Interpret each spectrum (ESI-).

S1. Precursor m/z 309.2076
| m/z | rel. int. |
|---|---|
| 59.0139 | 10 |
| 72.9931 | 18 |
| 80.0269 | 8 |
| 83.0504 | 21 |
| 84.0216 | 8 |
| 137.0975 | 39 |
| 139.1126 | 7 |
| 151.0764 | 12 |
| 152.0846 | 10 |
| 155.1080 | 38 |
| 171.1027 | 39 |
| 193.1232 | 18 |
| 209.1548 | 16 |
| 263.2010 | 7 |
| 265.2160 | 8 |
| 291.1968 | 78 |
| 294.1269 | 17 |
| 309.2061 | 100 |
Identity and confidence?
The ion is C18H29O4-. Energy setting: 27.5.
Peak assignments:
- 59.0139 C2H3O2-
- 72.9931 C2HO3-
- 80.0269 C5H4O-•
- 83.0504 C5H7O-
- 137.0975 C9H13O-
- 139.1126 C9H15O-
- 151.0764 C9H11O2-
- 152.0846 C9H12O2-•
- 155.1080 C9H15O2-
- 171.1027 C9H15O3-
- 193.1232 C12H17O2-
- 209.1548 C13H21O2-
- 291.1968 C18H27O3-
- 309.2061 C18H29O4- (precursor)

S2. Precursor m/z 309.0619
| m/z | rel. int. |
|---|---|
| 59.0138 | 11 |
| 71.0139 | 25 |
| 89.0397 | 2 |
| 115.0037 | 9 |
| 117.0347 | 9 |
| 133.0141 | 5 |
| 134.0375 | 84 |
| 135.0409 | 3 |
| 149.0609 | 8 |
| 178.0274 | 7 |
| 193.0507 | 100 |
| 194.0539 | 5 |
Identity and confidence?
[M-H]- of feruloyl malate (C14H14O8); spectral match. COc1cc(C=CC(=O)OC(CC(=O)O)C(=O)O)ccc1O. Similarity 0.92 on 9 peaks. Energy setting: 27.5.
Peak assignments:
- 71.0139 C3H3O2-
- 89.0397 C7H5-
- 115.0037 C4H3O4- (piece *C(CC(=O)O)C(=O)O)
- 117.0347 C8H5O-
- 133.0141 C4H5O5- (piece *OC(CC(=O)O)C(=O)O)
- 134.0375 C8H6O2-•
- 149.0609 C9H9O2- (piece *C=Cc1ccc(O)c(OC)c1)
- 193.0507 C10H9O4- (piece *OC(=O)C=Cc1ccc(O)c(OC)c1)

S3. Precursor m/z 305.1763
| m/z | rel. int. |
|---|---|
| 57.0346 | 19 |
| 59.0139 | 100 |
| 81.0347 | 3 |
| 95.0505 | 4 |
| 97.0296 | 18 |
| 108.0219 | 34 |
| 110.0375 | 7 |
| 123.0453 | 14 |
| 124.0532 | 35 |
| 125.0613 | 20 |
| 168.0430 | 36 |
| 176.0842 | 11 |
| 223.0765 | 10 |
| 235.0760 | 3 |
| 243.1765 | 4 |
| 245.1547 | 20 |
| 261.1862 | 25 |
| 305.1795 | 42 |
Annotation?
The ion is C18H25O4-. Class: Prenol lipids. Energy setting: 27.5.
Peak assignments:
- 57.0346 C3H5O-
- 59.0139 C2H3O2-
- 95.0505 C6H7O-
- 97.0296 C5H5O2-
- 108.0219 C6H4O2-•
- 123.0453 C7H7O2-
- 124.0532 C7H8O2-•
- 125.0613 C7H9O2-
- 168.0430 C8H8O4-•
- 176.0842 C11H12O2-•
- 245.1547 C16H21O2-
- 261.1862 C17H25O2-
- 305.1795 C18H25O4- (precursor)

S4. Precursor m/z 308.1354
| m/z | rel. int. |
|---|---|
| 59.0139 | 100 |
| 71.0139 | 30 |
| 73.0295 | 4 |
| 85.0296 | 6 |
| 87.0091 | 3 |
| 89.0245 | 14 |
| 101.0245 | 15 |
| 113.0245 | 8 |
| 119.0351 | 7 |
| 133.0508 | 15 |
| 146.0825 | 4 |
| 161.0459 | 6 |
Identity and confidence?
Best ion formula, uncertain: C12H22NO8-. Energy setting: 27.5.
Peak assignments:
- 59.0139 C2H3O2-
- 71.0139 C3H3O2-
- 85.0296 C4H5O2-
- 89.0245 C3H5O3-
- 101.0245 C4H5O3-
- 113.0245 C5H5O3-
- 119.0351 C4H7O4-
- 133.0508 C5H9O4-
- 161.0459 C6H9O5-

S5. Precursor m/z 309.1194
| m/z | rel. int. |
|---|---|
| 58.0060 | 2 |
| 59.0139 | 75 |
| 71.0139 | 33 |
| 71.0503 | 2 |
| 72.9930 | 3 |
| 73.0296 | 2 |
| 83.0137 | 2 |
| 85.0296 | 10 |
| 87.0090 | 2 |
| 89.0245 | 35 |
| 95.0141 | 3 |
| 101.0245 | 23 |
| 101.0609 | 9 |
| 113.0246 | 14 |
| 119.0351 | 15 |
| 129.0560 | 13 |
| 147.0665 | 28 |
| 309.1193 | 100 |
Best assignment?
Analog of Trehalose (OCC1OC(OC2OC(CO)C(O)C(O)C2O)C(O)C(O)C1O); mass difference -31.9898, -O2. Formula C12H22O9, [M-H]-. Likely change: two oxygens fewer. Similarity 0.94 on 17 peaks. Energy setting: 27.5.
Peak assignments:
- 59.0139 C2H3O2-
- 71.0139 C3H3O2-
- 72.9930 C2HO3-
- 73.0296 C3H5O2-
- 83.0137 C4H3O2-
- 85.0296 C4H5O2-
- 87.0090 C3H3O3-
- 89.0245 C3H5O3-
- 95.0141 C5H3O2-
- 101.0245 C4H5O3-
- 113.0246 C5H5O3-
- 119.0351 C4H7O4-
- 129.0560 C6H9O3-
- 147.0665 C6H11O4-
- 309.1193 C12H21O9- (precursor)

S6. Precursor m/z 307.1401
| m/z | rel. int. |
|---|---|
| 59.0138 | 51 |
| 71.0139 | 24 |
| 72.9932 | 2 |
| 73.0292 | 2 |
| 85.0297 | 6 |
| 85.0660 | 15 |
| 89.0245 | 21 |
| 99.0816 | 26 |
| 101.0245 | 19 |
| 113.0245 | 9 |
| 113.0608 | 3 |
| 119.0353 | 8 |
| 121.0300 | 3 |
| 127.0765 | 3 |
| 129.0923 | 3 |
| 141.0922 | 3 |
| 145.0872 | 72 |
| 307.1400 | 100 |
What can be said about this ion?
The ion is C13H23O8-. Energy setting: 27.5.
Peak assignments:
- 59.0138 C2H3O2-
- 71.0139 C3H3O2-
- 85.0297 C4H5O2-
- 85.0660 C5H9O-
- 89.0245 C3H5O3-
- 99.0816 C6H11O-
- 101.0245 C4H5O3-
- 113.0245 C5H5O3-
- 119.0353 C4H7O4-
- 127.0765 C7H11O2-
- 145.0872 C7H13O3-
- 307.1400 C13H23O8- (precursor)

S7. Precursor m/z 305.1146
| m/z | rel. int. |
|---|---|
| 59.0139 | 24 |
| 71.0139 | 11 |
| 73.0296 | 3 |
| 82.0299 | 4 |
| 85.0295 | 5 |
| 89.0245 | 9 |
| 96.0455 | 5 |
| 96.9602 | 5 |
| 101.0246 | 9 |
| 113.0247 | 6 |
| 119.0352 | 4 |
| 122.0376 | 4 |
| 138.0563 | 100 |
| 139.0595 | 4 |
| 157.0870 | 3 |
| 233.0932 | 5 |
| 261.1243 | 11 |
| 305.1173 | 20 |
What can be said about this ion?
Likely formula C15H18N2O5 ([M-H]-, ion C15H17N2O5-). Energy setting: 27.5.
Peak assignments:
- 59.0139 C2H3O2-
- 71.0139 C3H3O2-
- 85.0295 C4H5O2-
- 89.0245 C3H5O3-
- 96.0455 C5H6NO-
- 101.0246 C4H5O3-
- 113.0247 C5H5O3-
- 119.0352 C4H7O4-
- 138.0563 C7H8NO2-
- 233.0932 C12H13N2O3-
- 261.1243 C14H17N2O3-
- 305.1173 C15H17N2O5- (precursor)

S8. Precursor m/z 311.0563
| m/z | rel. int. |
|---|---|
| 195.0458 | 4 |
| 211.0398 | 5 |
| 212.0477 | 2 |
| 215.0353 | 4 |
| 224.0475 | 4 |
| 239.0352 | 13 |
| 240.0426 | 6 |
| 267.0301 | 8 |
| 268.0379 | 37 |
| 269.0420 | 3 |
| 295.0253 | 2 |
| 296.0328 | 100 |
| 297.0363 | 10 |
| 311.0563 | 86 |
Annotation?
Likely formula C17H12O6 ([M-H]-, ion C17H11O6-). Energy setting: 27.5.
Peak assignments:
- 211.0398 C13H7O3-
- 268.0379 C15H8O5-•
- 311.0563 C17H11O6- (precursor)

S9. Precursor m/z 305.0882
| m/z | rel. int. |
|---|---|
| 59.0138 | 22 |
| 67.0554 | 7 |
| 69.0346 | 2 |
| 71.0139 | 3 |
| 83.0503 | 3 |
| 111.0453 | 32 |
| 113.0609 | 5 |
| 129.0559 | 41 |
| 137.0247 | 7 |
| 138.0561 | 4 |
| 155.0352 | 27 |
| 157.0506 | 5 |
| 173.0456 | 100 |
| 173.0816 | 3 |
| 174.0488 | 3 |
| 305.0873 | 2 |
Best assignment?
Likely formula C12H18O9 ([M-H]-, ion C12H17O9-). Energy setting: 27.5.
Peak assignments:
- 59.0138 C2H3O2-
- 67.0554 C5H7-
- 111.0453 C6H7O2-
- 113.0609 C6H9O2-
- 129.0559 C6H9O3-
- 137.0247 C7H5O3-
- 155.0352 C7H7O4-
- 157.0506 C7H9O4-
- 173.0456 C7H9O5-
- 305.0873 C12H17O9- (precursor)

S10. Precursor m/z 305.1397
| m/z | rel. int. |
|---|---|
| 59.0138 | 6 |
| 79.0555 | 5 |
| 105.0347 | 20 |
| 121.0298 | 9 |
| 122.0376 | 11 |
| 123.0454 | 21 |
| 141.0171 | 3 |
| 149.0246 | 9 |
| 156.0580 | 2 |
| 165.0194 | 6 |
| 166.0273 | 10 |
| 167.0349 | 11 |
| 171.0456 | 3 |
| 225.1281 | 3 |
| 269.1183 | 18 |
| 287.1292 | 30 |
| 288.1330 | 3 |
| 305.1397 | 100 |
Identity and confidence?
Likely formula C17H22O5 ([M-H]-, ion C17H21O5-). Energy setting: 27.5.
Peak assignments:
- 59.0138 C2H3O2-
- 79.0555 C6H7-
- 105.0347 C7H5O-
- 121.0298 C7H5O2-
- 122.0376 C7H6O2-•
- 123.0454 C7H7O2-
- 149.0246 C8H5O3-
- 165.0194 C8H5O4-
- 166.0273 C8H6O4-•
- 167.0349 C8H7O4-
- 171.0456 C11H7O2-
- 225.1281 C16H17O-
- 269.1183 C17H17O3-
- 287.1292 C17H19O4-
- 305.1397 C17H21O5- (precursor)

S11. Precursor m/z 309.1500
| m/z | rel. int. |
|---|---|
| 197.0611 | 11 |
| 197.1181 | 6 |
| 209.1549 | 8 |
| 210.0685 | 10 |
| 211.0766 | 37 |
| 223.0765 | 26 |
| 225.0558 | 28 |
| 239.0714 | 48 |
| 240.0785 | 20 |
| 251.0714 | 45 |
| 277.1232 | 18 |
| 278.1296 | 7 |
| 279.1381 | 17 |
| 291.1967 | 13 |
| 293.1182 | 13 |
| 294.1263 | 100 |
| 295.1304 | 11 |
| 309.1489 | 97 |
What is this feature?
Likely formula C20H22O3 ([M-H]-, ion C20H21O3-). Energy setting: 27.5.
Peak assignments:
- 197.0611 C13H9O2-
- 210.0685 C14H10O2-•
- 211.0766 C14H11O2-
- 223.0765 C15H11O2-
- 225.0558 C14H9O3-
- 239.0714 C15H11O3-
- 251.0714 C16H11O3-
- 277.1232 C19H17O2-
- 293.1182 C19H17O3-
- 294.1263 C19H18O3-•
- 309.1489 C20H21O3- (precursor)

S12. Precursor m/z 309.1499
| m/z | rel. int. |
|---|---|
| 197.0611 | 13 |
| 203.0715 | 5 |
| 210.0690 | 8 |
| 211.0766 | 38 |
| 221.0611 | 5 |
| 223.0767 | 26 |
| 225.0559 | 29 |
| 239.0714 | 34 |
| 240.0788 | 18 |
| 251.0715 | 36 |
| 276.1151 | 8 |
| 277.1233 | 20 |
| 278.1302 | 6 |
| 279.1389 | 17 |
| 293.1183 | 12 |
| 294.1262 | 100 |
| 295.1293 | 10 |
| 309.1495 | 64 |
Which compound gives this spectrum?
Likely formula C20H22O3 ([M-H]-, ion C20H21O3-). Energy setting: 27.5.
Peak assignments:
- 197.0611 C13H9O2-
- 203.0715 C12H11O3-
- 211.0766 C14H11O2-
- 221.0611 C15H9O2-
- 223.0767 C15H11O2-
- 225.0559 C14H9O3-
- 239.0714 C15H11O3-
- 240.0788 C15H12O3-•
- 251.0715 C16H11O3-
- 277.1233 C19H17O2-
- 279.1389 C19H19O2-
- 293.1183 C19H17O3-
- 294.1262 C19H18O3-•
- 309.1495 C20H21O3- (precursor)

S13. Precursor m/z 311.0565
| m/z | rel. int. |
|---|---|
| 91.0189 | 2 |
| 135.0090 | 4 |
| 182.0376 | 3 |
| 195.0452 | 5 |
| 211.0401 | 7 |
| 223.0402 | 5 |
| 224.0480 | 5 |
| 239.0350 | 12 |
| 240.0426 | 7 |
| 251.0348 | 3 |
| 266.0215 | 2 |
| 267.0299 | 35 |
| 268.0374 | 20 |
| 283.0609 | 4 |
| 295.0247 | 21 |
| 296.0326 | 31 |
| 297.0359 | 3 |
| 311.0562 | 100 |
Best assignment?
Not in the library, but it fragments like 3'-Methoxydaidzein (COc1cc(-c2coc3cc(O)ccc3c2=O)ccc1O) offset by +27.9949 = +CO. So [M-H]- of C17H12O6. The link is tentative. Energy setting: 27.5.
Peak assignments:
- 195.0452 C13H7O2-
- 211.0401 C13H7O3-
- 224.0480 C14H8O3-•
- 240.0426 C14H8O4-•
- 268.0374 C15H8O5-•
- 283.0609 C16H11O5-
- 311.0562 C17H11O6- (precursor)

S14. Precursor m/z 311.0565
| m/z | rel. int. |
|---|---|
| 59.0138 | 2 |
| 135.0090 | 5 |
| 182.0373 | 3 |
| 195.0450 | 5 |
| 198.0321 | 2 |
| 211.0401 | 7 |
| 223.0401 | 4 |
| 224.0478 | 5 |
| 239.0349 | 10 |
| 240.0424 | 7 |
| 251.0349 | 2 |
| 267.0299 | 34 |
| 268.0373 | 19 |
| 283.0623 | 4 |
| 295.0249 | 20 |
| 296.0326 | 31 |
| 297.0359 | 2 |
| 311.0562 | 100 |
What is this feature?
Level 3: related to the [M-H]- ion of 3'-Methoxydaidzein, COc1cc(-c2coc3cc(O)ccc3c2=O)ccc1O, with +CO (+27.9949 Da). So [M-H]- of C17H12O6. The scaffold is a hypothesis. Energy setting: 27.5.
Peak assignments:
- 195.0450 C13H7O2-
- 211.0401 C13H7O3-
- 224.0478 C14H8O3-•
- 240.0424 C14H8O4-•
- 268.0373 C15H8O5-•
- 283.0623 C16H11O5-
- 311.0562 C17H11O6- (precursor)

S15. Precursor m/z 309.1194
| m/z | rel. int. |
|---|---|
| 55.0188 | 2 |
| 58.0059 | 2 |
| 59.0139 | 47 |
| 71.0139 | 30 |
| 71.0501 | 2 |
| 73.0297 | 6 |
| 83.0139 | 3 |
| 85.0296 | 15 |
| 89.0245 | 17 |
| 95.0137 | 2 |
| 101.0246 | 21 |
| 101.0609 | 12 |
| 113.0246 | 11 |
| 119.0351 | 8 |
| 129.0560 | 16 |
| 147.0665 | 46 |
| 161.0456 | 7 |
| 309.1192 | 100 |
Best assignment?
Level 3: related to the [M-H]- ion of Trehalose, OCC1OC(OC2OC(CO)C(O)C(O)C2O)C(O)C(O)C1O, with -O2 (-31.9898 Da). Likely C12H22O9, observed as [M-H]-. Likely change: two oxygens fewer. The formula is firmer than the structure. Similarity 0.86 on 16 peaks. Energy setting: 27.5.
Peak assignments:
- 55.0188 C3H3O-
- 59.0139 C2H3O2-
- 71.0139 C3H3O2-
- 73.0297 C3H5O2-
- 83.0139 C4H3O2-
- 85.0296 C4H5O2-
- 89.0245 C3H5O3-
- 95.0137 C5H3O2-
- 101.0246 C4H5O3-
- 113.0246 C5H5O3-
- 119.0351 C4H7O4-
- 129.0560 C6H9O3-
- 147.0665 C6H11O4-
- 161.0456 C6H9O5-
- 309.1192 C12H21O9- (precursor)

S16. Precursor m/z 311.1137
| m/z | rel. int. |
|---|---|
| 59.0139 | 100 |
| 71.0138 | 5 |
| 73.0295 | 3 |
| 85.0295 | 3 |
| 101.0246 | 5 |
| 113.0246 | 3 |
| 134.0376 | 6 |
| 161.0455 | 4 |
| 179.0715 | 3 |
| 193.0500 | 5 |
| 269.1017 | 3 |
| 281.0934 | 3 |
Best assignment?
Likely formula C15H20O7 ([M-H]-, ion C15H19O7-). Energy setting: 27.5.
Peak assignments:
- 59.0139 C2H3O2-
- 71.0138 C3H3O2-
- 101.0246 C4H5O3-
- 193.0500 C10H9O4-
Chance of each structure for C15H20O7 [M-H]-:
- CC(=O)OCC1OC(OCc2ccccc2)C(O)C(O)C1O, p=0.20
- not listed, p=0.80

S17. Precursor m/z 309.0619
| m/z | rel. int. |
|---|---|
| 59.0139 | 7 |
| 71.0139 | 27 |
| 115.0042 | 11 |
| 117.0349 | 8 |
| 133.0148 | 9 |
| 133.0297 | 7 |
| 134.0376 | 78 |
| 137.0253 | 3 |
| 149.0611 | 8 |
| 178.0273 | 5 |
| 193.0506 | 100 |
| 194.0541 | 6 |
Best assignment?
Level 2: feruloyl malate | C14H14O8 | [M-H]- | C(=O)(O)C(CC(=O)O)OC(=O)C=Cc1ccc(O)c(OC)c1. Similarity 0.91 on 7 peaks. Energy setting: 27.5.
Peak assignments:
- 71.0139 C3H3O2-
- 115.0042 C4H3O4- (piece *C(CC(=O)O)C(=O)O)
- 117.0349 C8H5O-
- 133.0148 C4H5O5- (piece *OC(CC(=O)O)C(=O)O)
- 134.0376 C8H6O2-•
- 149.0611 C9H9O2- (piece *C=Cc1ccc(O)c(OC)c1)
- 193.0506 C10H9O4- (piece *OC(=O)C=Cc1ccc(O)c(OC)c1)

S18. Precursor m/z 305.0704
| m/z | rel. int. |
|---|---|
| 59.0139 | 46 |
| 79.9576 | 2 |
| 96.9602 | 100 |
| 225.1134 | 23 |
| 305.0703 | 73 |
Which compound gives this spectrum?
Likely formula C12H18O7S ([M-H]-, ion C12H17O7S-). Energy setting: 27.5.
Peak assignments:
- 59.0139 C2H3O2-
- 96.9602 HO4S-
- 225.1134 C12H17O4-
- 305.0703 C12H17O7S- (precursor)
Chance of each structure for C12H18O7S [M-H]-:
- Sulfo jasmonate, O=C(O)CC1CCC(=O)C1CC=CCCOS(=O)(=O)O, p=0.30
- CC(C=CCC1C(=O)CCC1CC(=O)O)OS(=O)(=O)O, p=0.07
- not listed, p=0.63

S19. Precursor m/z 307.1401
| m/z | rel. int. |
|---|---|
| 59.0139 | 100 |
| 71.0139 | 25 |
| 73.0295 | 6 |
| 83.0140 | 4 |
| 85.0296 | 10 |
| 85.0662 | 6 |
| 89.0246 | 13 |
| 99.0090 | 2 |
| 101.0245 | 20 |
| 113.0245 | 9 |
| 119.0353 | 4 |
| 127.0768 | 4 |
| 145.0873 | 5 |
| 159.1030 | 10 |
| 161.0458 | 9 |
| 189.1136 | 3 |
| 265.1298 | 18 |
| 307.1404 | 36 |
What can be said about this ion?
The ion is C13H23O8-. Energy setting: 27.5.
Peak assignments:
- 59.0139 C2H3O2-
- 71.0139 C3H3O2-
- 73.0295 C3H5O2-
- 85.0296 C4H5O2-
- 85.0662 C5H9O-
- 89.0246 C3H5O3-
- 101.0245 C4H5O3-
- 113.0245 C5H5O3-
- 145.0873 C7H13O3-
- 159.1030 C8H15O3-
- 161.0458 C6H9O5-
- 265.1298 C11H21O7-
- 307.1404 C13H23O8- (precursor)

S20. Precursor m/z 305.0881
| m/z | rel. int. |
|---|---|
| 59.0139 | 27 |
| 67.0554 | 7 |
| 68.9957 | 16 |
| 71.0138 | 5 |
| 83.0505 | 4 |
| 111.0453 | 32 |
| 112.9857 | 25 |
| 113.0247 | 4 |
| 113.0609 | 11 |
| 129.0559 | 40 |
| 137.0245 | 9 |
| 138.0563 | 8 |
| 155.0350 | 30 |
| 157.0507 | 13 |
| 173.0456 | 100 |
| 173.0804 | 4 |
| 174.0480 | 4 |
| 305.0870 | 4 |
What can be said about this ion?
Likely formula C12H18O9 ([M-H]-, ion C12H17O9-). Energy setting: 27.5.
Peak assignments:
- 59.0139 C2H3O2-
- 67.0554 C5H7-
- 71.0138 C3H3O2-
- 111.0453 C6H7O2-
- 113.0247 C5H5O3-
- 113.0609 C6H9O2-
- 129.0559 C6H9O3-
- 137.0245 C7H5O3-
- 155.0350 C7H7O4-
- 157.0507 C7H9O4-
- 173.0456 C7H9O5-
- 305.0870 C12H17O9- (precursor)

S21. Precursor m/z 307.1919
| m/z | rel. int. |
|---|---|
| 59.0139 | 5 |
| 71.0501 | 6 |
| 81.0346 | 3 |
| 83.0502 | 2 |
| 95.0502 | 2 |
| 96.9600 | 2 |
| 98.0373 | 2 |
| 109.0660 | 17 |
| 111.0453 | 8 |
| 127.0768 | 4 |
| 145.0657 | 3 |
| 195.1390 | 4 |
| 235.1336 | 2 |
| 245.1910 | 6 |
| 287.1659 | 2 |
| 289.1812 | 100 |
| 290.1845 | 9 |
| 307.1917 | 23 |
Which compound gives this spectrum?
The ion is C18H27O4-. Energy setting: 27.5.
Peak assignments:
- 59.0139 C2H3O2-
- 71.0501 C4H7O-
- 109.0660 C7H9O-
- 111.0453 C6H7O2-
- 127.0768 C7H11O2-
- 195.1390 C12H19O2-
- 245.1910 C17H25O-
- 289.1812 C18H25O3-
- 307.1917 C18H27O4- (precursor)

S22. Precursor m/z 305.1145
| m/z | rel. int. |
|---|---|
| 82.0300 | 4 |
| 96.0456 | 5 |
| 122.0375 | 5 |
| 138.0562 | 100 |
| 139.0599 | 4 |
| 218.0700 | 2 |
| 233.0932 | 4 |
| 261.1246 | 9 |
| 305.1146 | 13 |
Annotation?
Likely formula C15H18N2O5 ([M-H]-, ion C15H17N2O5-). Energy setting: 27.5.
Peak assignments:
- 96.0456 C5H6NO-
- 138.0562 C7H8NO2-
- 233.0932 C12H13N2O3-
- 261.1246 C14H17N2O3-
- 305.1146 C15H17N2O5- (precursor)

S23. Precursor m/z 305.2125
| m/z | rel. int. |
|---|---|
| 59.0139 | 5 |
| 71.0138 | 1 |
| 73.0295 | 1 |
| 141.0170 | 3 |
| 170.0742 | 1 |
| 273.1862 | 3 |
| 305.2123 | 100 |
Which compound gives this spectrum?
Likely formula C19H30O3 ([M-H]-, ion C19H29O3-). Energy setting: 27.5.
Peak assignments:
- 59.0139 C2H3O2-
- 71.0138 C3H3O2-
- 73.0295 C3H5O2-
- 273.1862 C18H25O2-
- 305.2123 C19H29O3- (precursor)
Chance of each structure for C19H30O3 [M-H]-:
- Oxandrolone, CC12COC(=O)CC1CCC1C2CCC2(C)C1CCC2(C)O, p=0.10
- not listed, p=0.90

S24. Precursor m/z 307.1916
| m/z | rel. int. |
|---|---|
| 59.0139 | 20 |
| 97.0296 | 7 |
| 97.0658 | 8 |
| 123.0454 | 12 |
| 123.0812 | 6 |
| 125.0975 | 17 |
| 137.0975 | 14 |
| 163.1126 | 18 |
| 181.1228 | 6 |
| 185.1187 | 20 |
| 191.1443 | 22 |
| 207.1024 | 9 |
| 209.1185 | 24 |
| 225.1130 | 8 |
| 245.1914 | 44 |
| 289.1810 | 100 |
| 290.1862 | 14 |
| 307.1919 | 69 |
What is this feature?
The ion is C18H27O4-. Energy setting: 27.5.
Peak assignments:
- 59.0139 C2H3O2-
- 97.0296 C5H5O2-
- 97.0658 C6H9O-
- 123.0454 C7H7O2-
- 123.0812 C8H11O-
- 125.0975 C8H13O-
- 137.0975 C9H13O-
- 163.1126 C11H15O-
- 181.1228 C11H17O2-
- 185.1187 C10H17O3-
- 191.1443 C13H19O-
- 207.1024 C12H15O3-
- 209.1185 C12H17O3-
- 225.1130 C12H17O4-
- 245.1914 C17H25O-
- 289.1810 C18H25O3-
- 307.1919 C18H27O4- (precursor)

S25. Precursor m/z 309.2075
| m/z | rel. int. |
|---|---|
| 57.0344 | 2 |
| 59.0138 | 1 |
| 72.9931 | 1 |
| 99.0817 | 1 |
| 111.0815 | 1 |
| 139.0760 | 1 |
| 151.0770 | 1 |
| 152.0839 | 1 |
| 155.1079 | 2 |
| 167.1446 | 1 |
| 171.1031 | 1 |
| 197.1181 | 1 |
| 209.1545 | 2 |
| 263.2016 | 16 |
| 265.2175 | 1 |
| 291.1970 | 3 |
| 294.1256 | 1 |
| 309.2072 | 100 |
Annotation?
The ion is C18H29O4-. Energy setting: 27.5.
Peak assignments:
- 57.0344 C3H5O-
- 59.0138 C2H3O2-
- 72.9931 C2HO3-
- 99.0817 C6H11O-
- 111.0815 C7H11O-
- 139.0760 C8H11O2-
- 151.0770 C9H11O2-
- 155.1079 C9H15O2-
- 167.1446 C11H19O-
- 171.1031 C9H15O3-
- 197.1181 C11H17O3-
- 209.1545 C13H21O2-
- 263.2016 C17H27O2-
- 265.2175 C17H29O2-
- 291.1970 C18H27O3-
- 309.2072 C18H29O4- (precursor)

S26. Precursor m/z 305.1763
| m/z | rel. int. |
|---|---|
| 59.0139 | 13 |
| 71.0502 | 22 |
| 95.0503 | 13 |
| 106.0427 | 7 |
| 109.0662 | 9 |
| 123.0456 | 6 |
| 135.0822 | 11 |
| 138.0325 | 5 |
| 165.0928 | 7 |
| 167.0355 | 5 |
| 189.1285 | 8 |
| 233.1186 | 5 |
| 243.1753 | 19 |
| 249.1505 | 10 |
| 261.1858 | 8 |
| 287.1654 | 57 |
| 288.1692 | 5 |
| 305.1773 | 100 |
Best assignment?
Likely formula C18H26O4 ([M-H]-, ion C18H25O4-). Energy setting: 27.5.
Peak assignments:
- 59.0139 C2H3O2-
- 71.0502 C4H7O-
- 95.0503 C6H7O-
- 106.0427 C7H6O-•
- 109.0662 C7H9O-
- 123.0456 C7H7O2-
- 135.0822 C9H11O-
- 165.0928 C10H13O2-
- 167.0355 C8H7O4-
- 189.1285 C13H17O-
- 233.1186 C14H17O3-
- 243.1753 C17H23O-
- 249.1505 C15H21O3-
- 261.1858 C17H25O2-
- 287.1654 C18H23O3-
- 305.1773 C18H25O4- (precursor)
Chance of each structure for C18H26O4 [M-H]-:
- CCC(O)C=CC1C(=O)C=CC1CC=CCCCCC(=O)O, p=0.09
- CCC(=O)C=CC1=C(CCCCCCCC(=O)O)C(=O)CC1 (in silico), p=0.05
- not listed, p=0.86

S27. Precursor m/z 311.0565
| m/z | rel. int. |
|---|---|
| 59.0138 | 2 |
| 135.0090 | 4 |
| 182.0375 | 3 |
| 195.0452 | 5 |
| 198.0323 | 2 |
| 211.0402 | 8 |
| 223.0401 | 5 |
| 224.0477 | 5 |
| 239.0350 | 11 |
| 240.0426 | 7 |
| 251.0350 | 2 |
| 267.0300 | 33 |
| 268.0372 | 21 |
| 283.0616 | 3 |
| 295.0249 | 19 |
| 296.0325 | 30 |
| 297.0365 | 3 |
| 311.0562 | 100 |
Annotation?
Likely formula C17H12O6 ([M-H]-, ion C17H11O6-). Energy setting: 27.5.
Peak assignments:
- 59.0138 C2H3O2-
- 195.0452 C13H7O2-
- 211.0402 C13H7O3-
- 224.0477 C14H8O3-•
- 240.0426 C14H8O4-•
- 268.0372 C15H8O5-•
- 283.0616 C16H11O5-
- 311.0562 C17H11O6- (precursor)

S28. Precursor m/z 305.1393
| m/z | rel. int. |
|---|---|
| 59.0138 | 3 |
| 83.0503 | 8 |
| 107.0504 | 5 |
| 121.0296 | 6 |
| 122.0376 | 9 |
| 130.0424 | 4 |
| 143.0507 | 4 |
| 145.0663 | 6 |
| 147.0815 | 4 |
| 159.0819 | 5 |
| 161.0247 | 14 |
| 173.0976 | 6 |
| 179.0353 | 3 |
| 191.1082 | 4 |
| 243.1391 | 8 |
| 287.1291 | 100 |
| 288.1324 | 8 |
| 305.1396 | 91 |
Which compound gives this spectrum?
Likely formula C17H22O5 ([M-H]-, ion C17H21O5-). Energy setting: 27.5.
Peak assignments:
- 83.0503 C5H7O-
- 107.0504 C7H7O-
- 121.0296 C7H5O2-
- 143.0507 C10H7O-
- 145.0663 C10H9O-
- 159.0819 C11H11O-
- 161.0247 C9H5O3-
- 173.0976 C12H13O-
- 191.1082 C12H15O2-
- 243.1391 C16H19O2-
- 287.1291 C17H19O4-
- 305.1396 C17H21O5- (precursor)

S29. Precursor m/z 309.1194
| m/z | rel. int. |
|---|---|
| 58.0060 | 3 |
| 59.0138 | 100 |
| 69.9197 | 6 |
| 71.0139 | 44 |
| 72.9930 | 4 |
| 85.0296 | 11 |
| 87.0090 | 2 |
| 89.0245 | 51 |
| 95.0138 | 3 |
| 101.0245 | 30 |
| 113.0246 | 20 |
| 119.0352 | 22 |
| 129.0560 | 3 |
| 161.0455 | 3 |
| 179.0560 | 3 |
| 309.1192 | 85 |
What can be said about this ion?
Likely formula C12H22O9 ([M-H]-, ion C12H21O9-). Energy setting: 27.5.
Peak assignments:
- 59.0138 C2H3O2-
- 71.0139 C3H3O2-
- 85.0296 C4H5O2-
- 89.0245 C3H5O3-
- 101.0245 C4H5O3-
- 113.0246 C5H5O3-
- 119.0352 C4H7O4-
- 309.1192 C12H21O9- (precursor)

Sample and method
Study organism: Amorpha fruticosa
MS platform: Q Exactive
Study: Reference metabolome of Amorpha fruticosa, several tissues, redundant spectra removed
